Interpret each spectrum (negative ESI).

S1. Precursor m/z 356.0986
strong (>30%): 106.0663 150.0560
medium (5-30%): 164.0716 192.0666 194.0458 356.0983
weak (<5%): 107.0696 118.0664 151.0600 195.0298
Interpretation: Likely formula C15H19NO9 ([M-H]-, ion C15H18NO9-). Likely class: Pyridines and derivatives. Confidence 0.98. Collision energy 27.5.
Peak assignments: 106.0663 C7H8N-; 150.0560 C8H8NO2-; 164.0716 C9H10NO2-; 192.0666 C10H10NO3-; 194.0458 C9H8NO4-; 356.0983 C15H18NO9- (precursor)

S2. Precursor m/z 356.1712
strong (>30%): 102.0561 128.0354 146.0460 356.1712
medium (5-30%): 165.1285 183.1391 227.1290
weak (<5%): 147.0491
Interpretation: The ion is C17H26NO7-. Confidence 1.00. Collision energy 27.5.
Peak assignments: 102.0561 C4H8NO2-; 128.0354 C5H6NO3-; 146.0460 C5H8NO4-; 165.1285 C11H17O-; 183.1391 C11H19O2-; 227.1290 C12H19O4-; 356.1712 C17H26NO7- (precursor)

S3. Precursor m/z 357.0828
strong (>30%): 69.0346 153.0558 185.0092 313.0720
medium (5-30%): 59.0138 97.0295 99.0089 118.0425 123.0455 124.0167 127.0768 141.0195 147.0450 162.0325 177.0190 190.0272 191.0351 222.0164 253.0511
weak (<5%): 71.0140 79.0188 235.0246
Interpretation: The ion is C15H17O10-. Confidence 0.91. Collision energy 27.5.
Peak assignments: 59.0138 C2H3O2-; 69.0346 C4H5O-; 71.0140 C3H3O2-; 79.0188 C5H3O-; 97.0295 C5H5O2-; 99.0089 C4H3O3-; 123.0455 C7H7O2-; 127.0768 C7H11O2-; 141.0195 C6H5O4-; 147.0450 C9H7O2-; 153.0558 C8H9O3-; 177.0190 C9H5O4-; 185.0092 C7H5O6-; 190.0272 C10H6O4-•; 191.0351 C10H7O4-; 235.0246 C11H7O6-

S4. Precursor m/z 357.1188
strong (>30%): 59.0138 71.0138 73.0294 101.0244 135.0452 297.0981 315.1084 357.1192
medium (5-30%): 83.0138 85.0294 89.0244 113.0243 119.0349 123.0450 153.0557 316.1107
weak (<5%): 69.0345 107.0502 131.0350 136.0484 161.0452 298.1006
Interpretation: Level 3: related to the [M-H]- ion of Hydroxytyrosol 1-O-glucoside, OCC1OC(OCCc2ccc(O)c(O)c2)C(O)C(O)C1O, with +C2H2O (+42.0106 Da). Likely C16H22O9, observed as [M-H]-. The scaffold is a hypothesis. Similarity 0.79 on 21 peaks. Collision energy 27.5.
Peak assignments: 59.0138 C2H3O2-; 71.0138 C3H3O2-; 73.0294 C3H5O2-; 83.0138 C4H3O2-; 85.0294 C4H5O2-; 89.0244 C3H5O3-; 101.0244 C4H5O3-; 113.0243 C5H5O3-; 119.0349 C4H7O4-; 123.0450 C7H7O2-; 131.0350 C5H7O4-; 135.0452 C8H7O2-; 153.0557 C8H9O3-; 161.0452 C6H9O5-; 315.1084 C14H19O8- (C2H2O lost); 357.1192 C16H21O9- (precursor)

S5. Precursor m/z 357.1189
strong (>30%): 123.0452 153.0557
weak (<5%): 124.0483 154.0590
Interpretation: Likely formula C16H22O9 ([M-H]-, ion C16H21O9-). Likely class: Organooxygen compounds. Confidence 0.98. Collision energy 27.5.
Peak assignments: 123.0452 C7H7O2-; 153.0557 C8H9O3-

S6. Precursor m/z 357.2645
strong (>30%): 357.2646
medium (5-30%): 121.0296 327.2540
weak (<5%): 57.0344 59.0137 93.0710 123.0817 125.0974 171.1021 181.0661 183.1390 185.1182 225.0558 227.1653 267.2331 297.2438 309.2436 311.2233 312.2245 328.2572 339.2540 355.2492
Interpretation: The ion is C20H37O5-. Likely class: Fatty Acyls. Confidence 1.00. Collision energy 27.5.
Peak assignments: 57.0344 C3H5O-; 59.0137 C2H3O2-; 93.0710 C7H9-; 121.0296 C7H5O2-; 123.0817 C8H11O-; 125.0974 C8H13O-; 171.1021 C9H15O3-; 183.1390 C11H19O2-; 185.1182 C10H17O3-; 227.1653 C13H23O3-; 267.2331 C17H31O2- (C3H6O3 lost); 297.2438 C18H33O3- (C2H4O2 lost); 309.2436 C19H33O3- (CH4O2 lost); 311.2233 C18H31O4- (C2H6O lost); 327.2540 C19H35O4- (CH2O lost); 339.2540 C20H35O4- (H2O lost); 357.2646 C20H37O5- (precursor)

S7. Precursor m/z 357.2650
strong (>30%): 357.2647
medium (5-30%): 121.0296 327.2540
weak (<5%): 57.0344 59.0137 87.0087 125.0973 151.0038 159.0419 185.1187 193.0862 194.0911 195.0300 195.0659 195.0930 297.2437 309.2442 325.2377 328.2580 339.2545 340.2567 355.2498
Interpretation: The ion is C20H37O5-. Likely class: Fatty Acyls. Confidence 1.00. Collision energy 27.5.
Peak assignments: 57.0344 C3H5O-; 59.0137 C2H3O2-; 87.0087 C3H3O3-; 121.0296 C7H5O2-; 125.0973 C8H13O-; 185.1187 C10H17O3-; 297.2437 C18H33O3- (C2H4O2 lost); 309.2442 C19H33O3- (CH4O2 lost); 327.2540 C19H35O4- (CH2O lost); 339.2545 C20H35O4- (H2O lost); 357.2647 C20H37O5- (precursor)

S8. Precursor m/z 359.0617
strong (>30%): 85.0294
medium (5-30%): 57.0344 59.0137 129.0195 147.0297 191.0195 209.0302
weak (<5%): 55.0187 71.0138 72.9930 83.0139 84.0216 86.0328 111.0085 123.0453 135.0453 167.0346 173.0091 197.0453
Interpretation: Likely formula C14H16O11 ([M-H]-, ion C14H15O11-). Likely class: Organooxygen compounds. Confidence 0.99. Collision energy 27.5.
Peak assignments: 57.0344 C3H5O-; 59.0137 C2H3O2-; 85.0294 C4H5O2-; 129.0195 C5H5O4-; 135.0453 C8H7O2-; 147.0297 C5H7O5-; 167.0346 C8H7O4-; 191.0195 C6H7O7-; 209.0302 C6H9O8-
Structure candidates for C14H16O11 [M-H]-, most likely first: COc1cc(C(=O)OC(C(=O)O)C(O)C(O)C(O)C(=O)O)ccc1O (in silico) 19%; other 81%

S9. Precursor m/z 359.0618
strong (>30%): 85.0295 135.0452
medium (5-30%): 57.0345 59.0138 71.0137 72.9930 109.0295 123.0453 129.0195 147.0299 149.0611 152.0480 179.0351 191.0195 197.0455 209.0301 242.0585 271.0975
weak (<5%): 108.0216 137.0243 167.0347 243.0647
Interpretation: Likely formula C14H16O11 ([M-H]-, ion C14H15O11-). Likely class: Organooxygen compounds. Confidence 0.92. Collision energy 27.5.
Peak assignments: 57.0345 C3H5O-; 59.0138 C2H3O2-; 71.0137 C3H3O2-; 72.9930 C2HO3-; 85.0295 C4H5O2-; 109.0295 C6H5O2-; 123.0453 C7H7O2-; 129.0195 C5H5O4-; 135.0452 C8H7O2-; 137.0243 C7H5O3-; 147.0299 C5H7O5-; 149.0611 C9H9O2-; 167.0347 C8H7O4-; 179.0351 C9H7O4-; 191.0195 C6H7O7-; 197.0455 C9H9O5-; 209.0301 C6H9O8-
Structure candidates for C14H16O11 [M-H]-, most likely first: COc1cc(C(=O)OC(C(=O)O)C(O)C(O)C(O)C(=O)O)ccc1O (in silico) 19%; other 81%

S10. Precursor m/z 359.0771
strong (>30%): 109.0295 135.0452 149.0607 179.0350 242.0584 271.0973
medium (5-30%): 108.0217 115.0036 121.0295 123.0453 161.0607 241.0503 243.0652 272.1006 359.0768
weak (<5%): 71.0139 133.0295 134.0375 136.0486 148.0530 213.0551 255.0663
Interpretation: The ion is C18H15O8-. Likely class: Stilbenes. Confidence 1.00. Collision energy 27.5.
Peak assignments: 71.0139 C3H3O2-; 108.0217 C6H4O2-•; 109.0295 C6H5O2-; 115.0036 C4H3O4-; 121.0295 C7H5O2-; 123.0453 C7H7O2-; 133.0295 C8H5O2-; 135.0452 C8H7O2-; 149.0607 C9H9O2-; 161.0607 C10H9O2-; 179.0350 C9H7O4-; 241.0503 C14H9O4-; 242.0584 C14H10O4-•; 271.0973 C16H15O4- (C2O4 lost); 359.0768 C18H15O8- (precursor)

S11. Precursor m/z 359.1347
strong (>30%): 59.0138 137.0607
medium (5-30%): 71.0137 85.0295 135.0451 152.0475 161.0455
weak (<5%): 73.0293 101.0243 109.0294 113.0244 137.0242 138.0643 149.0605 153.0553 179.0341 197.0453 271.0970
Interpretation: The ion is C16H23O9-. Likely class: Organooxygen compounds. Confidence 1.00. Collision energy 27.5.
Peak assignments: 59.0138 C2H3O2-; 71.0137 C3H3O2-; 85.0295 C4H5O2-; 135.0451 C8H7O2-; 137.0607 C8H9O2-; 161.0455 C6H9O5-

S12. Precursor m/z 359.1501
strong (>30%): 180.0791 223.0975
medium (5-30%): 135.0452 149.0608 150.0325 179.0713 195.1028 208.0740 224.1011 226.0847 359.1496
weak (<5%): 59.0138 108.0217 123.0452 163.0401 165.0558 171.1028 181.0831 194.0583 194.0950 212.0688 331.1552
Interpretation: The ion is C20H23O6-. Confidence 1.00. Collision energy 27.5.
Peak assignments: 135.0452 C8H7O2-; 149.0608 C9H9O2-; 179.0713 C10H11O3-; 180.0791 C10H12O3-•; 195.1028 C11H15O3-; 208.0740 C11H12O4-•; 223.0975 C12H15O4-; 359.1496 C20H23O6- (precursor)

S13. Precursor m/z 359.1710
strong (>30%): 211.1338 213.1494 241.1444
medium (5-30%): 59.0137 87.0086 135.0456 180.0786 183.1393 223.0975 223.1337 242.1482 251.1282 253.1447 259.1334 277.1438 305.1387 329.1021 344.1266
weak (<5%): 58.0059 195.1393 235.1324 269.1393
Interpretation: Likely formula C17H28O8 ([M-H]-, ion C17H27O8-). Confidence 0.93. Collision energy 27.5.
Peak assignments: 59.0137 C2H3O2-; 87.0086 C3H3O3-; 135.0456 C8H7O2-; 183.1393 C11H19O2-; 211.1338 C12H19O3-; 213.1494 C12H21O3-; 223.0975 C12H15O4-; 223.1337 C13H19O3-; 241.1444 C13H21O4-; 253.1447 C14H21O4-; 269.1393 C14H21O5- (C3H6O3 lost)

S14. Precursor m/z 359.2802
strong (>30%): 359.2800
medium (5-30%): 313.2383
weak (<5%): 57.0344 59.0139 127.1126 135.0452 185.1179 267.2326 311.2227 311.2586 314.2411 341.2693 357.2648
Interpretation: Likely formula C20H40O5 ([M-H]-, ion C20H39O5-). Likely class: Fatty Acyls. Confidence 0.99. Collision energy 27.5.
Peak assignments: 57.0344 C3H5O-; 59.0139 C2H3O2-; 127.1126 C8H15O-; 135.0452 C8H7O2-; 185.1179 C10H17O3-; 267.2326 C17H31O2- (C3H8O3 lost); 311.2227 C18H31O4- (C2H8O lost); 313.2383 C18H33O4- (C2H6O lost); 341.2693 C20H37O4- (H2O lost); 359.2800 C20H39O5- (precursor)
Structure candidates for C20H40O5 [M-H]-, most likely first: ethyl 9,10,18-trihydroxyoctadecanoate, CCOC(=O)CCCCCCCC(O)C(O)CCCCCCCCO 10%; other 90%

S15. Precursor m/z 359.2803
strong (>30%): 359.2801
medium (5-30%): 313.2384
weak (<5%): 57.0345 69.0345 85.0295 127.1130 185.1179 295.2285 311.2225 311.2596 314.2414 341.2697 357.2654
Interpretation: Likely formula C20H40O5 ([M-H]-, ion C20H39O5-). Likely class: Fatty Acyls. Confidence 0.99. Collision energy 27.5.
Peak assignments: 57.0345 C3H5O-; 69.0345 C4H5O-; 85.0295 C4H5O2-; 127.1130 C8H15O-; 185.1179 C10H17O3-; 295.2285 C18H31O3- (C2H8O2 lost); 311.2225 C18H31O4- (C2H8O lost); 311.2596 C19H35O3- (CH4O2 lost); 313.2384 C18H33O4- (C2H6O lost); 341.2697 C20H37O4- (H2O lost); 359.2801 C20H39O5- (precursor)
Structure candidates for C20H40O5 [M-H]-, most likely first: ethyl 9,10,18-trihydroxyoctadecanoate, CCOC(=O)CCCCCCCC(O)C(O)CCCCCCCCO 10%; other 90%

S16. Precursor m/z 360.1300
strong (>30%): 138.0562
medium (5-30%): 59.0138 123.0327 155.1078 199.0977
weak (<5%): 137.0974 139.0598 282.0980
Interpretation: The ion is C15H22NO9-. Confidence 0.99. Collision energy 27.5.
Peak assignments: 59.0138 C2H3O2-; 138.0562 C7H8NO2-; 155.1078 C9H15O2-; 199.0977 C10H15O4-

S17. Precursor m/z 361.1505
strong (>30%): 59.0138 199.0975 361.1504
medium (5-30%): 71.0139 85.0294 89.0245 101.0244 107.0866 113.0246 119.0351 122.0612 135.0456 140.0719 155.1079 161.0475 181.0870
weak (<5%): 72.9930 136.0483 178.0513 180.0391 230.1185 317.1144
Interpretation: The ion is C16H25O9-. Confidence 1.00. Collision energy 27.5.
Peak assignments: 59.0138 C2H3O2-; 71.0139 C3H3O2-; 72.9930 C2HO3-; 85.0294 C4H5O2-; 89.0245 C3H5O3-; 101.0244 C4H5O3-; 107.0866 C8H11-; 113.0246 C5H5O3-; 119.0351 C4H7O4-; 135.0456 C8H7O2-; 155.1079 C9H15O2-; 181.0870 C10H13O3-; 199.0975 C10H15O4-; 361.1504 C16H25O9- (precursor)

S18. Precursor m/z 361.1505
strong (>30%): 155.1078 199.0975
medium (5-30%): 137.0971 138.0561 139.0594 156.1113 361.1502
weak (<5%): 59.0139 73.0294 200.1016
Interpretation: The ion is C16H25O9-. Confidence 1.00. Collision energy 27.5.
Peak assignments: 137.0971 C9H13O-; 155.1078 C9H15O2-; 199.0975 C10H15O4-; 361.1502 C16H25O9- (precursor)

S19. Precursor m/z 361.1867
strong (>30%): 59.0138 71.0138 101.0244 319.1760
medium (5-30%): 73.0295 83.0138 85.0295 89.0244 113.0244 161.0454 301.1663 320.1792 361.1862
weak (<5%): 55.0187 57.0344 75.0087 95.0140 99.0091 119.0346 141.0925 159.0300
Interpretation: The ion is C17H29O8-. Confidence 1.00. Collision energy 27.5.
Peak assignments: 59.0138 C2H3O2-; 71.0138 C3H3O2-; 73.0295 C3H5O2-; 83.0138 C4H3O2-; 85.0295 C4H5O2-; 89.0244 C3H5O3-; 99.0091 C4H3O3-; 101.0244 C4H5O3-; 113.0244 C5H5O3-; 161.0454 C6H9O5-; 301.1663 C15H25O6- (C2H4O2 lost); 319.1760 C15H27O7- (C2H2O lost); 361.1862 C17H29O8- (precursor)

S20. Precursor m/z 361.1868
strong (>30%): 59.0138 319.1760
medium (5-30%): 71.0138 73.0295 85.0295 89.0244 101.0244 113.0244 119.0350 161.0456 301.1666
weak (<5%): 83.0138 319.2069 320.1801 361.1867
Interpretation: The ion is C17H29O8-. Confidence 1.00. Collision energy 27.5.
Peak assignments: 59.0138 C2H3O2-; 71.0138 C3H3O2-; 73.0295 C3H5O2-; 85.0295 C4H5O2-; 89.0244 C3H5O3-; 101.0244 C4H5O3-; 113.0244 C5H5O3-; 119.0350 C4H7O4-; 161.0456 C6H9O5-; 301.1666 C15H25O6- (C2H4O2 lost); 319.1760 C15H27O7- (C2H2O lost); 361.1867 C17H29O8- (precursor)

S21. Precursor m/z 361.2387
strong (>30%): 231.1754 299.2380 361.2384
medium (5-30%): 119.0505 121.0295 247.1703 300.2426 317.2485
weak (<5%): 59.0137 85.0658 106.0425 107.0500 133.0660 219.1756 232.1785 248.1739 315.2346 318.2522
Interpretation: The ion is C22H33O4-. Confidence 1.00. Collision energy 27.5.
Peak assignments: 119.0505 C8H7O-; 121.0295 C7H5O2-; 219.1756 C15H23O-; 231.1754 C16H23O-; 247.1703 C16H23O2-; 299.2380 C21H31O- (CH2O3 lost); 315.2346 C21H31O2- (CH2O2 lost); 317.2485 C21H33O2- (CO2 lost); 361.2384 C22H33O4- (precursor)

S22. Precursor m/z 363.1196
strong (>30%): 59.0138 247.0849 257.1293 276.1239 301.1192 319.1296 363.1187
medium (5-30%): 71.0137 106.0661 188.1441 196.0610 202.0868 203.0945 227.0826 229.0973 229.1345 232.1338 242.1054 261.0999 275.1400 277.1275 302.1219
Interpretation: Likely formula C17H20N2O7 ([M-H]-, ion C17H19N2O7-). Confidence 0.98. Collision energy 27.5.
Peak assignments: 59.0138 C2H3O2-; 71.0137 C3H3O2-; 106.0661 C7H8N-; 196.0610 C9H10NO4-; 202.0868 C12H12NO2-; 227.0826 C13H11N2O2-; 229.1345 C14H17N2O-; 232.1338 C14H18NO2-; 247.0849 C13H13NO4-•; 257.1293 C15H17N2O2-; 275.1400 C15H19N2O3- (C2O4 lost); 276.1239 C15H18NO4- (C2HNO3 lost); 301.1192 C16H17N2O4- (CH2O3 lost); 319.1296 C16H19N2O5- (CO2 lost); 363.1187 C17H19N2O7- (precursor)

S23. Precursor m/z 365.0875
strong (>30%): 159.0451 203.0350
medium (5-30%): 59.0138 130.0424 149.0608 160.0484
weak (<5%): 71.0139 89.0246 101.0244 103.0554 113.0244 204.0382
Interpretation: Likely formula C17H18O9 ([M-H]-, ion C17H17O9-). Confidence 0.99. Collision energy 27.5.
Peak assignments: 59.0138 C2H3O2-; 71.0139 C3H3O2-; 89.0246 C3H5O3-; 130.0424 C9H6O-•; 149.0608 C9H9O2-; 159.0451 C10H7O2-; 203.0350 C11H7O4-
Structure candidates for C17H18O9 [M-H]-, most likely first: Psoralenoside, O=C(O)C=Cc1cc2ccoc2cc1OC1OC(CO)C(O)C(O)C1O 19%; other 81%

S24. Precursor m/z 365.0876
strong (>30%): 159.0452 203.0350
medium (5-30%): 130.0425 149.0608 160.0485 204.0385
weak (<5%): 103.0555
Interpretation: Likely formula C17H18O9 ([M-H]-, ion C17H17O9-). Confidence 1.00. Collision energy 27.5.
Peak assignments: 130.0425 C9H6O-•; 149.0608 C9H9O2-; 159.0452 C10H7O2-; 203.0350 C11H7O4-
Structure candidates for C17H18O9 [M-H]-, most likely first: Psoralenoside, O=C(O)C=Cc1cc2ccoc2cc1OC1OC(CO)C(O)C(O)C1O 19%; other 81%

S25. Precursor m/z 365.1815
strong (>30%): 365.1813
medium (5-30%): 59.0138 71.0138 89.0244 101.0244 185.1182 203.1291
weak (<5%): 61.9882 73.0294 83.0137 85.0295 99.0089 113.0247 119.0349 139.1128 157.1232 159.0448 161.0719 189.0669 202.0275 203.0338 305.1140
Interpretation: The ion is C16H29O9-. Confidence 1.00. Collision energy 27.5.
Peak assignments: 59.0138 C2H3O2-; 71.0138 C3H3O2-; 73.0294 C3H5O2-; 83.0137 C4H3O2-; 85.0295 C4H5O2-; 89.0244 C3H5O3-; 99.0089 C4H3O3-; 101.0244 C4H5O3-; 113.0247 C5H5O3-; 119.0349 C4H7O4-; 139.1128 C9H15O-; 157.1232 C9H17O2-; 159.0448 C10H7O2-; 185.1182 C10H17O3-; 203.1291 C10H19O4-; 365.1813 C16H29O9- (precursor)

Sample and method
Source given for the study: Ficus carica
Instrument: Q Exactive
Title: Reference metabolome of Ficus carica, several tissues, redundant spectra removed
